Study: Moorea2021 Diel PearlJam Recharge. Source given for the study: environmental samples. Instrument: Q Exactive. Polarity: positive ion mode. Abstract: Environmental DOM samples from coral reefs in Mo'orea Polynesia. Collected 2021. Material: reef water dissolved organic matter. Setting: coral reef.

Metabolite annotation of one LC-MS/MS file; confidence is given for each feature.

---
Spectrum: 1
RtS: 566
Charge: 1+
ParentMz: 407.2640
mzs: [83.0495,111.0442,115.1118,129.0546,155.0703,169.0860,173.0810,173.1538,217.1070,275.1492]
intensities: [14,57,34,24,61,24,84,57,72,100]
Likely formula C20H38O8 ([M+H]+, ion C20H39O8+). Estimated probability 0.99.
Peak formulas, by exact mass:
  275.1492 = C13H23O6+
  217.1070 = C10H17O5+
  173.1538 = C10H21O2+
  173.0810 = C8H13O4+
  169.0860 = C9H13O3+
  155.0703 = C8H11O3+
  129.0546 = C6H9O3+
  115.1118 = C7H15O+
  111.0442 = C6H7O2+
  83.0495 = C5H7O+

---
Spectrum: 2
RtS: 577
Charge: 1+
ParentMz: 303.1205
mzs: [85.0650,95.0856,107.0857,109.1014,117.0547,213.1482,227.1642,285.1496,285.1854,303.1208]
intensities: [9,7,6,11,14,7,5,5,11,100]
Likely formula C15H20O5 ([M+Na]+, ion C15H20NaO5+). Estimated probability 0.92.
Peak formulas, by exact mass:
  303.1208 = C15H20NaO5+ (precursor)
  117.0547 = C5H9O3+
  109.1014 = C8H13+
  107.0857 = C8H11+
  95.0856 = C7H11+
  85.0650 = C5H9O+

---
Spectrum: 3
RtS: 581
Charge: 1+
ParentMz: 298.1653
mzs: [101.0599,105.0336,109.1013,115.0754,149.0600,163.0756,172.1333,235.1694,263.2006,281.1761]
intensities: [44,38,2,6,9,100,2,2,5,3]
Likely formula C15H20O5 ([M+NH4]+, ion C15H24NO5+). Estimated probability 0.94.
Peak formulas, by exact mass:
  163.0756 = C10H11O2+
  149.0600 = C9H9O2+
  115.0754 = C6H11O2+
  105.0336 = C7H5O+
  101.0599 = C5H9O2+

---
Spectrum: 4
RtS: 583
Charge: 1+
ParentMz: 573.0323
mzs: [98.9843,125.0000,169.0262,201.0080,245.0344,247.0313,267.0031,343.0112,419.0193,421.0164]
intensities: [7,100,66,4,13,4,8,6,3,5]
No confident match or formula.

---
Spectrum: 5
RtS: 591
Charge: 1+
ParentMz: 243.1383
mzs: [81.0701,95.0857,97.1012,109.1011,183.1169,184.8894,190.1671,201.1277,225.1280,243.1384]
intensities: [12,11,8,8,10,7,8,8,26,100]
The ion is C16H19O2+. Estimated probability 0.99.
Peak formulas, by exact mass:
  243.1384 = C16H19O2+ (precursor)
  225.1280 = C16H17O+
  201.1277 = C14H17O+
  183.1169 = C14H15+
  109.1011 = C8H13+
  97.1012 = C7H13+
  95.0857 = C7H11+
  81.0701 = C6H9+

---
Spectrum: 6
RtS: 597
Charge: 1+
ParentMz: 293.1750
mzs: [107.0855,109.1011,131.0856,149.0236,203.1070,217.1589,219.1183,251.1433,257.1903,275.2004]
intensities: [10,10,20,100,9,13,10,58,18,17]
Likely formula C17H24O4 ([M+H]+, ion C17H25O4+). Estimated probability 0.92.
Peak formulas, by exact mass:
  217.1589 = C15H21O+
  203.1070 = C13H15O2+
  149.0236 = C8H5O3+
  131.0856 = C10H11+
  109.1011 = C8H13+
  107.0855 = C8H11+

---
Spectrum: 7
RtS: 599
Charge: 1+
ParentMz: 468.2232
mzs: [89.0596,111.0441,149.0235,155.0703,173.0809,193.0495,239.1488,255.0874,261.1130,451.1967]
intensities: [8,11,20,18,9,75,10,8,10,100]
Likely formula C23H30O9 ([M+NH4]+, ion C23H34NO9+). Likely class: Carboxylic acids and derivatives. Estimated probability 0.86.
Peak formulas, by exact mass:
  451.1967 = C23H31O9+
  261.1130 = C15H17O4+
  255.0874 = C12H15O6+
  239.1488 = C10H23O6+
  193.0495 = C10H9O4+
  173.0809 = C8H13O4+
  155.0703 = C8H11O3+
  149.0235 = C8H5O3+
  111.0441 = C6H7O2+
  89.0596 = C4H9O2+

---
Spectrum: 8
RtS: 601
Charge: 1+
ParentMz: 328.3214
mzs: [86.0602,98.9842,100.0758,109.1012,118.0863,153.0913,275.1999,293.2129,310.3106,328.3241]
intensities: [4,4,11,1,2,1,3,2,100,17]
Likely formula C20H41NO2 ([M+H]+, ion C20H42NO2+). Estimated probability 0.86.
Peak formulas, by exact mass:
  328.3241 = C20H42NO2+ (precursor)
  310.3106 = C20H40NO+
  100.0758 = C5H10NO+
  86.0602 = C4H8NO+

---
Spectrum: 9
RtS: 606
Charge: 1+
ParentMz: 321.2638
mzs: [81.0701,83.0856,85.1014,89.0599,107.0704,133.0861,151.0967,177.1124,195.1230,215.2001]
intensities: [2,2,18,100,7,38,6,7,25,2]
The ion is C17H37O5+. Likely class: Organooxygen compounds. Estimated probability 1.00.
Peak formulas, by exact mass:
  195.1230 = C8H19O5+
  151.0967 = C6H15O4+
  107.0704 = C4H11O3+
  85.1014 = C6H13+

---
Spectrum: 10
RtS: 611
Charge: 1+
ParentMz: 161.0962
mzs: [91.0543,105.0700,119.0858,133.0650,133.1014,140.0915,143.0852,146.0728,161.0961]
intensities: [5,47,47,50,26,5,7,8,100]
The ion is C11H13O+. Estimated probability 1.00.
Peak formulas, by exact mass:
  161.0961 = C11H13O+ (precursor)
  146.0728 = C10H10O+•
  143.0852 = C11H11+
  133.1014 = C10H13+
  133.0650 = C9H9O+
  119.0858 = C9H11+
  105.0700 = C8H9+
  91.0543 = C7H7+

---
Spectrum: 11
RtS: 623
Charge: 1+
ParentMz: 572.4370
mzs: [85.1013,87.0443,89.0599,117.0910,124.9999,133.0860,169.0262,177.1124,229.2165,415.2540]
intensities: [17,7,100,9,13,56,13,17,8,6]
Likely formula C28H58O10 ([M+NH4]+, ion C28H62NO10+). Likely class: Organooxygen compounds. Estimated probability 0.92.
Chance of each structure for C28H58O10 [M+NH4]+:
  CCCCCCCCCCOCCOCCOCCOCCOCCOCCOCCOCCOCCO (46%)
  CC(C)CCCCCCCOCCOCCOCCOCCOCCOCCOCCOCCOCCO (5%)
  none of these (49%)
Peak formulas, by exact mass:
  415.2540 = C18H39O10+
  229.2165 = C14H29O2+
  177.1124 = C8H17O4+
  133.0860 = C6H13O3+
  117.0910 = C6H13O2+
  89.0599 = C4H9O2+
  87.0443 = C4H7O2+
  85.1013 = C6H13+

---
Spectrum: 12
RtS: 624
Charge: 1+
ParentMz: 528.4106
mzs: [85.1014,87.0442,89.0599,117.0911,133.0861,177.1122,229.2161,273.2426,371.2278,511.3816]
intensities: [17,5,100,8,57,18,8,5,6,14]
Likely formula C26H54O9 ([M+NH4]+, ion C26H58NO9+). Likely class: Organooxygen compounds. Estimated probability 1.00.
Chance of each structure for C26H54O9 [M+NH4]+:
  CCCCCCCCCCOCCOCCOCCOCCOCCOCCOCCOCCO (46%)
  CC(C)CCCCCCCOCCOCCOCCOCCOCCOCCOCCOCCO (5%)
  none of these (49%)
Peak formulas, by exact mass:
  371.2278 = C16H35O9+
  273.2426 = C16H33O3+
  229.2161 = C14H29O2+
  177.1122 = C8H17O4+
  133.0861 = C6H13O3+
  117.0911 = C6H13O2+
  89.0599 = C4H9O2+
  87.0442 = C4H7O2+
  85.1014 = C6H13+

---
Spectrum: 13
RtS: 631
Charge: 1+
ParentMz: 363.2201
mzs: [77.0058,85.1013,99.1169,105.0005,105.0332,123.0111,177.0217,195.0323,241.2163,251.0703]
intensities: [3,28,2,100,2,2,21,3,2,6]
Likely formula C18H34O5S ([M+H]+, ion C18H35O5S+). Likely class: Carboxylic acids and derivatives. Estimated probability 0.98.
Chance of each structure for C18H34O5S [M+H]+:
  CCCCCCCCCCCCOC(=O)CCS(=O)CCC(=O)O (in silico) (12%)
  none of these (88%)
Peak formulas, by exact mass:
  177.0217 = C6H9O4S+
  105.0005 = C3H5O2S+
  85.1013 = C6H13+

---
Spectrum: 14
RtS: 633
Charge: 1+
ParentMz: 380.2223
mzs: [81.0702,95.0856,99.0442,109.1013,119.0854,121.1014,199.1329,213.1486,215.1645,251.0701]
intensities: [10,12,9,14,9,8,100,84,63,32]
Formula only (level 4): ion C24H30NO3+; adduct uncertain.
Peak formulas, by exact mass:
  251.0701 = C16H11O3+
  215.1645 = C12H23O3+
  213.1486 = C12H21O3+
  199.1329 = C11H19O3+
  121.1014 = C9H13+
  119.0854 = C9H11+
  109.1013 = C8H13+
  99.0442 = C5H7O2+
  95.0856 = C7H11+
  81.0702 = C6H9+

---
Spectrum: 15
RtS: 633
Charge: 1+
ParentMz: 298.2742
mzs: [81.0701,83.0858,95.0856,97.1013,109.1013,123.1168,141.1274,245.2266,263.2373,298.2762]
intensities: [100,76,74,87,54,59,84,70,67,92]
Not annotated.

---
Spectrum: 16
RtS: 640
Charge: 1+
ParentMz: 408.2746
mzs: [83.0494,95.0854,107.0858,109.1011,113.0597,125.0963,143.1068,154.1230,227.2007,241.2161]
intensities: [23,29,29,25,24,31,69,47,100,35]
The ion is C23H38NO5+. Estimated probability 0.97.
Peak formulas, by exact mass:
  241.2161 = C15H29O2+
  227.2007 = C14H27O2+
  154.1230 = C9H16NO+
  143.1068 = C8H15O2+
  125.0963 = C8H13O+
  113.0597 = C6H9O2+
  109.1011 = C8H13+
  107.0858 = C8H11+
  95.0854 = C7H11+
  83.0494 = C5H7O+

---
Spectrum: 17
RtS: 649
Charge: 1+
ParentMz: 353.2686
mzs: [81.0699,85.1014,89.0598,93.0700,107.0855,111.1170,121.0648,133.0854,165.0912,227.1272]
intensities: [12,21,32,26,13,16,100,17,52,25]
Likely formula C21H36O4 ([M+H]+, ion C21H37O4+). Estimated probability 0.97.
Chance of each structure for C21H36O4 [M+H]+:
  2-[2-[2-(4-nonylphenoxy)ethoxy]ethoxy]ethanol, CCCCCCCCCc1ccc(OCCOCCOCCO)cc1 (20%)
  none of these (80%)
Peak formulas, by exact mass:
  227.1272 = C12H19O4+
  165.0912 = C10H13O2+
  121.0648 = C8H9O+
  111.1170 = C8H15+
  107.0855 = C8H11+
  93.0700 = C7H9+
  85.1014 = C6H13+
  81.0699 = C6H9+

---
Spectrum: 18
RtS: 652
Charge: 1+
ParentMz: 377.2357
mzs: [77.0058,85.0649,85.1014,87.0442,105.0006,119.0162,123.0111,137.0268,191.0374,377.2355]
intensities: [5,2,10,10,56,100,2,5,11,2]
Likely formula C19H36O5S ([M+H]+, ion C19H37O5S+). Likely class: Carboxylic acids and derivatives. Estimated probability 0.92.
Peak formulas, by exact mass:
  377.2355 = C19H37O5S+ (precursor)
  191.0374 = C7H11O4S+
  137.0268 = C4H9O3S+
  119.0162 = C4H7O2S+
  105.0006 = C3H5O2S+
  87.0442 = C4H7O2+
  85.1014 = C6H13+
  77.0058 = C2H5OS+

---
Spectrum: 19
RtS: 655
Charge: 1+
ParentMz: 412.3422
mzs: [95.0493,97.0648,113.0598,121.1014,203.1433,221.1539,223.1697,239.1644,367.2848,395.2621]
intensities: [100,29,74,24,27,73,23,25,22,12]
The ion is C24H46NO4+. Estimated probability 0.92.
Peak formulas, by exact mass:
  367.2848 = C22H39O4+
  239.1644 = C14H23O3+
  223.1697 = C14H23O2+
  221.1539 = C14H21O2+
  203.1433 = C14H19O+
  121.1014 = C9H13+
  113.0598 = C6H9O2+
  97.0648 = C6H9O+
  95.0493 = C6H7O+

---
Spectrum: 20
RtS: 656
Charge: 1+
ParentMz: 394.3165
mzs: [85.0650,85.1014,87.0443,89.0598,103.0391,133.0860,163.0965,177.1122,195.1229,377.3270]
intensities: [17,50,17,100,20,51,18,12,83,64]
Likely formula C20H40O6 ([M+NH4]+, ion C20H44NO6+). Estimated probability 0.96.
Peak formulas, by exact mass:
  195.1229 = C8H19O5+
  177.1122 = C8H17O4+
  163.0965 = C7H15O4+
  133.0860 = C6H13O3+
  103.0391 = C4H7O3+
  89.0598 = C4H9O2+
  87.0443 = C4H7O2+
  85.1014 = C6H13+
  85.0650 = C5H9O+
